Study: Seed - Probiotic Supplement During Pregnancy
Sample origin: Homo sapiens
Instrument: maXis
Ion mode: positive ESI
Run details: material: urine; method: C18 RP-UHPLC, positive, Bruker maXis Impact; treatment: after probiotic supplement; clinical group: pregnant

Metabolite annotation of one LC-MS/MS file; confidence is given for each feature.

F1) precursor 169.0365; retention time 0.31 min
169.0364:48[C5H5N4O3+ (precursor)] 153.0126:4 152.0099:79 151.0255:12[C5H3N4O2+] 142.0472:5 141.0413:100[C4H5N4O2+] 126.0306:41[C4H4N3O2+] 124.0147:17[C4H2N3O2+] 123.0546:4 109.0033:4 98.0348:15[C3H4N3O+] 96.0687:6 96.0191:55[C3H2N3O+] 86.0965:4 85.0588:50 70.0396:10 69.0085:4 67.0166:6
Result: Level 3: C5H4N4O3 | [M+H]+ | Uric acid or isomer | O=c1[nH]c(=O)c2[nH]c(=O)[nH]c2[nH]1. (Organoheterocyclic compounds > Imidazopyrimidines)

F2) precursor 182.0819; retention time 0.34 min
165.0554:2[C9H9O3+] 147.0451:7[C9H7O2+] 137.0795:6 136.0764:60[C8H10NO+ tyrosine immonium] 124.0477:4 123.0443:49[C7H7O2+] 120.0519:4 119.0495:59[C8H7O+] 118.0661:6[C8H8N+] 109.0642:3[C7H9O+] 107.0493:18[C7H7O+ hydroxybenzyl] 105.0464:3 103.0546:3[C8H7+] 96.0514:3 95.0491:48[C6H7O+] 92.0570:7 91.0541:100[C7H7+ benzyl/tropylium] 77.0380:5[C6H5+ phenyl]
Result: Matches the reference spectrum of Tyrosine. Formula C9H11NO3, ion [M+H]+, structure NC(Cc1ccc(O)cc1)C(=O)O. (Organic acids and derivatives > Carboxylic acids and derivatives)

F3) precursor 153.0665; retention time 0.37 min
153.0664:100[C7H9N2O2+ (precursor)] 141.0411:3 137.0434:4 136.0398:44[C7H6NO2+] 135.0533:4 126.0543:8[C6H8NO2+] 122.0234:9[C6H4NO2+] 111.0629:4 110.0603:37[C6H8NO+] 109.0488:3 108.0447:61[C6H6NO+] 96.0448:5[C5H6NO+] 95.0364:2 95.0124:4[C5H3O2+] 92.0493:21[C6H6N+] 80.0492:8[C5H6N+] 78.0332:10[C5H4N+] 67.0415:3
Result: Best structure, with high confidence: N1-Methyl-2-pyridone-5-carboxamide, Cn1cc(C(N)=O)ccc1=O (C7H8N2O2, [M+H]+). Class: Pyridines and derivatives.
Possible structures for C7H8N2O2 [M+H]+ (probability): N1-Methyl-2-pyridone-5-carboxamide, Cn1cc(C(N)=O)ccc1=O: 0.97; something else: 0.03
